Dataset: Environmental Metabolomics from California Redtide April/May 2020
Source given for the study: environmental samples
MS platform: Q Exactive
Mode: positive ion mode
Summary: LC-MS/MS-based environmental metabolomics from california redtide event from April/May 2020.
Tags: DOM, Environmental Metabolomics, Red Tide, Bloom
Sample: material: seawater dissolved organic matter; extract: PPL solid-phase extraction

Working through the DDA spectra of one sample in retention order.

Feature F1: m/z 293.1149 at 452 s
85.0653 ... 6 C5H9O+ | 91.0547 ... 7 C7H7+ | 99.0444 ... 100 C5H7O2+ (loss of C9H15KO2) | 105.0702 ... 34 C8H9+ (loss of C6H13KO4) | 107.0857 ... 4 | 109.1014 ... 4 | 117.0548 ... 6 C5H9O3+ (loss of C9H13KO) | 119.0857 ... 40 C9H11+ (loss of C5H11KO4) | 123.0806 ... 7 | 127.0754 ... 6 C7H11O2+ (loss of C7H11KO2) | 129.0700 ... 7 C10H9+ (loss of C4H13KO4) | 131.0703 ... 64 C6H11O3+ (loss of C8H11KO) | 133.0648 ... 30 C9H9O+ (loss of C5H13KO3) | 147.0804 ... 90 C10H11O+ (loss of C4H11KO3) | 165.0910 ... 34 C10H13O2+ (loss of C4H9KO2) | 175.0753 ... 52 C11H11O2+ (loss of C3H11KO2) | 179.1066 ... 48 C11H15O2+ (loss of C3H7KO2) | 193.0859 ... 4 C11H13O3+ (loss of C3H9KO) | 207.1015 ... 47 C12H15O3+ (loss of C2H7KO) | 211.0961 ... 6 C11H15O4+ (loss of C3H7K) | 233.1164 ... 4 | 275.1631 ... 8
Annotation: Composition C14H22KO4+; not identified further. Another ion of the same compound would help confirm this. Confidence 0.91.

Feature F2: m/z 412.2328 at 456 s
119.0857 ... 11 C9H11+ | 121.1014 ... 15 | 145.0860 ... 75 C7H13O3+ | 181.1226 ... 22 C11H17O2+ | 215.1069 ... 15 C14H15O2+ (loss of C7H19NO5) | 229.0860 ... 13 | 243.1020 ... 15 | 257.1176 ... 13 | 257.1540 ... 15 | 259.1327 ... 15 | 271.1696 ... 16 C18H23O2+ (loss of C3H11NO5) | 285.1489 ... 22 C18H21O3+ (loss of C3H13NO4) | 287.1279 ... 35 | 299.1637 ... 33 C19H23O3+ (loss of C2H11NO4) | 303.1595 ... 40 C18H23O4+ (loss of C3H11NO3) | 317.1752 ... 13 C19H25O4+ (loss of C2H9NO3) | 327.1591 ... 21 C20H23O4+ (loss of CH11NO3) | 345.1696 ... 100 C20H25O5+ (loss of CH9NO2) | 359.1862 ... 17 C21H27O5+ (loss of 2 H2O + NH3) | 363.1424 ... 12 | 363.1813 ... 11 C20H27O6+ (loss of CH7NO) | 377.1971 ... 41 C21H29O6+ (loss of H2O + NH3)
Annotation: Likely formula C21H30O7 ([M+NH4]+, ion C21H34NO7+). Confidence 0.93.

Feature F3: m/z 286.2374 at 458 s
88.0762 ... 3 C4H10NO+ (loss of C12H22O2) | 95.0860 ... 5 C7H11+ (loss of C9H21NO3) | 107.0858 ... 3 C8H11+ (loss of C8H21NO3) | 109.1015 ... 5 C8H13+ (loss of C8H19NO3) | 112.0760 ... 8 C6H10NO+ (loss of C10H22O2) | 123.0807 ... 3 | 137.0961 ... 3 C9H13O+ (loss of C7H19NO2) | 191.1431 ... 3 C13H19O+ (loss of C3H13NO2) | 194.0494 ... 8 | 200.2008 ... 6 C12H26NO+ (loss of C4H6O2) | 205.1586 ... 3 C14H21O+ (loss of C2H11NO2) | 219.1015 ... 4 | 223.1691 ... 4 C14H23O2+ (loss of C2H9NO) | 228.1958 ... 3 C13H26NO2+ (loss of C3H6O) | 233.1535 ... 10 | 240.1957 ... 14 C14H26NO2+ (loss of C2H6O) | 250.1120 ... 13 | 251.1640 ... 11 | 269.1386 ... 3 | 269.1745 ... 8 | 271.2141 ... 14 | 286.2375 ... 100 C16H32NO3+ precursor
Annotation: Composition C16H32NO3+; not identified further. Confidence 0.91.

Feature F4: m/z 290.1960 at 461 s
95.0860 ... 15 C7H11+ (loss of C7H17NO5) | 99.0445 ... 10 C5H7O2+ (loss of C9H21NO3) | 109.1015 ... 8 C8H13+ (loss of C6H15NO5) | 111.0443 ... 22 C6H7O2+ (loss of C8H21NO3) | 121.1013 ... 11 | 123.0806 ... 19 | 135.1168 ... 8 C10H15+ (loss of C4H13NO5) | 137.0960 ... 11 C9H13O+ (loss of C5H15NO4) | 141.0909 ... 13 C8H13O2+ (loss of C6H15NO3) | 149.1324 ... 25 C11H17+ (loss of C3H11NO5) | 153.1273 ... 20 C10H17O+ (loss of C4H11NO4) | 159.1167 ... 10 C12H15+ (loss of C2H13NO5) | 177.1273 ... 65 C12H17O+ (loss of C2H11NO4) | 183.1015 ... 73 | 185.1535 ... 10 C11H21O2+ (loss of C3H7NO3) | 195.1379 ... 100 C12H19O2+ (loss of C2H9NO3) | 205.1223 ... 36 C13H17O2+ (loss of CH11NO3) | 209.1534 ... 10 C13H21O2+ (loss of CH7NO3) | 213.1483 ... 12 C12H21O3+ (loss of C2H7NO2) | 223.1327 ... 41 C13H19O3+ (loss of CH9NO2) | 241.1432 ... 62 C13H21O4+ (loss of CH7NO) | 273.1695 ... 14 C14H25O5+ (loss of NH3)
Annotation: Composition C14H28NO5+; not identified further. Confidence 1.00.

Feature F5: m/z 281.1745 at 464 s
95.0860 ... 22 C7H11+ (loss of C9H14O4) | 107.0859 ... 21 C8H11+ (loss of C8H14O4) | 109.0651 ... 18 C7H9O+ (loss of C9H16O3) | 109.1015 ... 22 C8H13+ (loss of C8H12O4) | 119.0858 ... 20 C9H11+ (loss of C7H14O4) | 121.1014 ... 22 | 123.0807 ... 35 | 133.1012 ... 25 | 137.0960 ... 14 C9H13O+ (loss of C7H12O3) | 151.0753 ... 19 | 159.1168 ... 15 C12H15+ (loss of C4H10O4) | 161.0960 ... 21 C11H13O+ (loss of C5H12O3) | 175.1117 ... 14 C12H15O+ (loss of C4H10O3) | 177.1274 ... 31 C12H17O+ (loss of C4H8O3) | 189.0911 ... 15 | 203.1067 ... 17 | 203.1431 ... 17 C14H19O+ (loss of C2H6O3) | 205.1222 ... 23 | 221.1165 ... 18 | 249.1121 ... 20 | 263.1638 ... 39 C16H23O3+ (loss of H2O) | 281.1727 ... 100 C16H25O4+ precursor
Annotation: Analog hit: Verrucarol | CC1=CC2OC3CC(O)C(C)(C2(CO)CC1)C31CO1 | [M+H]+ | delta +14.0157 | +CH2. Likely C16H24O4, observed as [M+H]+. The scaffold is a hypothesis.

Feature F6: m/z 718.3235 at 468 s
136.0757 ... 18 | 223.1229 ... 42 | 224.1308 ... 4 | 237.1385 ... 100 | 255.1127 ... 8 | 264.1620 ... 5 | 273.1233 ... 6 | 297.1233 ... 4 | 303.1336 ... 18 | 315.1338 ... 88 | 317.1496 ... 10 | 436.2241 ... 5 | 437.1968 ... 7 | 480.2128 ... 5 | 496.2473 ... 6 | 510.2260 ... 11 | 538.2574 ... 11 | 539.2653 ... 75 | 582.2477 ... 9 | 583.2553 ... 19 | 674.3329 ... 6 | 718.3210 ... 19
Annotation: Unknown.

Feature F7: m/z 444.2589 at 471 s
81.0705 ... 5 C6H9+ | 93.0705 ... 5 C7H9+ | 95.0861 ... 5 C7H11+ | 97.0653 ... 6 C6H9O+ | 107.0860 ... 6 C8H11+ | 109.0650 ... 7 C7H9O+ | 109.1014 ... 5 C8H13+ | 121.1015 ... 5 | 123.0806 ... 7 | 133.1012 ... 5 | 153.0911 ... 5 C9H13O2+ | 189.1273 ... 5 C13H17O+ | 191.0703 ... 9 C11H11O3+ | 245.1169 ... 7 | 261.1482 ... 8 | 285.1480 ... 5 | 287.1281 ... 8 | 299.1638 ... 5 C19H23O3+ (loss of C3H15NO5) | 303.1590 ... 63 | 327.1582 ... 4 | 345.1696 ... 100 C20H25O5+ (loss of C2H13NO3) | 377.1964 ... 74 C21H29O6+ (loss of CH9NO2)
Annotation: Likely formula C22H34O8 ([M+NH4]+, ion C22H38NO8+). Confidence 0.91.

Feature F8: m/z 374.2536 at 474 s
93.0704 ... 7 C7H9+ | 97.0653 ... 8 C6H9O+ | 107.0859 ... 14 C8H11+ | 109.0651 ... 8 C7H9O+ | 109.1015 ... 10 C8H13+ | 111.0808 ... 13 C7H11O+ | 123.0807 ... 8 | 127.0755 ... 8 C7H11O2+ | 139.0754 ... 11 C8H11O2+ | 145.1013 ... 9 C11H13+ | 149.1325 ... 8 C11H17+ | 151.1118 ... 10 C10H15O+ | 163.1117 ... 13 C11H15O+ | 233.1536 ... 9 | 243.1741 ... 8 C17H23O+ (loss of C2H13NO5) | 253.1588 ... 8 | 261.1848 ... 9 C17H25O2+ (loss of C2H11NO4) | 271.1692 ... 24 C18H23O2+ (loss of CH13NO4) | 289.1796 ... 37 C18H25O3+ (loss of CH11NO3) | 307.1902 ... 100 C18H27O4+ (loss of CH9NO2) | 321.2056 ... 8 C19H29O4+ (loss of 2 H2O + NH3) | 339.2164 ... 32 C19H31O5+ (loss of H2O + NH3)
Annotation: Likely formula C19H32O6 ([M+NH4]+, ion C19H36NO6+). Confidence 0.99.

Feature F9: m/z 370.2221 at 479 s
97.0653 ... 9 C6H9O+ | 109.0652 ... 7 C7H9O+ | 121.1014 ... 11 | 123.0807 ... 8 | 125.0599 ... 20 C7H9O2+ | 145.1012 ... 7 C11H13+ | 147.0804 ... 8 C10H11O+ | 163.1117 ... 34 C11H15O+ | 169.0858 ... 8 C9H13O3+ | 181.1223 ... 100 C11H17O2+ (loss of C8H15NO4) | 183.1168 ... 33 C14H15+ (loss of C5H17NO6) | 197.1326 ... 23 C15H17+ (loss of C4H15NO6) | 211.1121 ... 8 | 225.1281 ... 15 C16H17O+ (loss of C3H15NO5) | 243.1380 ... 10 C16H19O2+ (loss of C3H13NO4) | 253.1227 ... 7 C17H17O2+ (loss of C2H15NO4) | 257.1534 ... 15 C17H21O2+ (loss of C2H11NO4) | 275.1641 ... 7 C17H23O3+ (loss of C2H9NO3) | 279.1229 ... 10 | 285.1485 ... 10 C18H21O3+ (loss of CH11NO3) | 335.1851 ... 29 C19H27O5+ (loss of H2O + NH3) | 353.1959 ... 23 C19H29O6+ (loss of NH3)
Annotation: Likely formula C19H28O6 ([M+NH4]+, ion C19H32NO6+). Confidence 0.96.

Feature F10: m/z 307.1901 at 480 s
81.0705 ... 23 C6H9+ | 93.0704 ... 17 C7H9+ | 95.0860 ... 18 C7H11+ | 105.0702 ... 14 C8H9+ | 107.0859 ... 21 C8H11+ | 109.0652 ... 26 C7H9O+ (loss of C11H18O3) | 109.1015 ... 15 C8H13+ (loss of C10H14O4) | 119.0858 ... 30 C9H11+ (loss of C9H16O4) | 121.1014 ... 16 | 123.0806 ... 20 | 135.0806 ... 14 C9H11O+ (loss of C9H16O3) | 137.0962 ... 15 | 145.1013 ... 15 C11H13+ (loss of C7H14O4) | 147.0805 ... 14 C10H11O+ (loss of C8H16O3) | 159.1168 ... 13 C12H15+ (loss of C6H12O4) | 161.0962 ... 13 C11H13O+ (loss of C7H14O3) | 187.1119 ... 15 | 229.1226 ... 13 C15H17O2+ (loss of C3H10O2) | 247.1326 ... 14 | 263.1644 ... 13 C16H23O3+ (loss of C2H4O) | 289.1795 ... 73 C18H25O3+ (loss of H2O) | 307.1898 ... 100 C18H27O4+ precursor
Annotation: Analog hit: nandrolone | CC12CCC3C4=C(CCC3C1CCC2O)CC(=O)CC4 | [M+H]+ | delta +31.9898 | +O2. Formula C18H26O4, [M+H]+. The link is tentative.

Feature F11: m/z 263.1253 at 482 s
95.0860 ... 4 C7H11+ (loss of C6H9NaO4) | 105.0703 ... 5 C8H9+ (loss of C5H11NaO4) | 107.0859 ... 6 C8H11+ (loss of C5H9NaO4) | 109.0652 ... 5 C7H9O+ (loss of C6H11NaO3) | 119.0857 ... 6 C9H11+ (loss of C4H9NaO4) | 121.1015 ... 10 | 123.0419 ... 11 C5H8NaO2+ (loss of C8H12O2) | 123.0807 ... 12 | 133.1013 ... 4 | 137.0598 ... 6 C8H9O2+ (loss of C5H11NaO2) | 147.1168 ... 7 C11H15+ (loss of C2H5NaO4) | 159.1169 ... 5 C12H15+ (loss of CH5NaO4) | 161.0954 ... 5 C11H13O+ (loss of C2H7NaO3) | 161.1325 ... 7 C12H17+ (loss of CH3NaO4) | 171.1169 ... 8 C13H15+ (loss of H5NaO4) | 187.1118 ... 10 C13H15O+ (loss of H5NaO3) | 189.1274 ... 10 C13H17O+ (loss of H3NaO3) | 203.1065 ... 7 C13H15O2+ (loss of H5NaO2) | 203.1430 ... 4 | 205.1223 ... 6 C13H17O2+ (loss of H3NaO2) | 245.1541 ... 6 | 263.1259 ... 100 C13H20NaO4+ precursor
Annotation: Likely formula C13H20O4 ([M+Na]+, ion C13H20NaO4+). Confidence 0.95.

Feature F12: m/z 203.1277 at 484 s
79.0548 ... 3 | 83.0861 ... 100 C6H11+ (loss of C4H8O4) | 93.0704 ... 8 C7H9+ (loss of C3H10O4) | 95.0859 ... 5 C7H11+ (loss of C3H8O4) | 97.0652 ... 3 | 107.0859 ... 3 | 111.0808 ... 81 C7H11O+ (loss of C3H8O3) | 119.0857 ... 2 | 121.0650 ... 5 C8H9O+ (loss of C2H10O3) | 125.0962 ... 7 C8H13O+ (loss of C2H6O3) | 129.0911 ... 7 C7H13O2+ (loss of C3H6O2) | 133.0649 ... 2 | 139.0753 ... 42 C8H11O2+ (loss of C2H8O2) | 143.1067 ... 25 C8H15O2+ (loss of C2H4O2) | 157.0860 ... 42 C8H13O3+ (loss of C2H6O) | 161.0958 ... 3 | 171.1015 ... 9 C9H15O3+ (loss of CH4O) | 175.1116 ... 3 | 185.1324 ... 2 | 189.1121 ... 64 C9H17O4+ (loss of CH2)
Annotation: Likely formula C10H18O4 ([M+H]+, ion C10H19O4+). Confidence 0.99.
Ranked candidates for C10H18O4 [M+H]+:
- 8-ethoxy-8-oxooctanoic acid, CCOC(=O)CCCCCCC(=O)O, p=0.18
- Dimethyl suberate, COC(=O)CCCCCCC(=O)OC, p=0.13
- Sebacic acid, O=C(O)CCCCCCCCC(=O)O, p=0.09
- COC(=O)CCCCCCCC(=O)O, p=0.08
- other, p=0.52
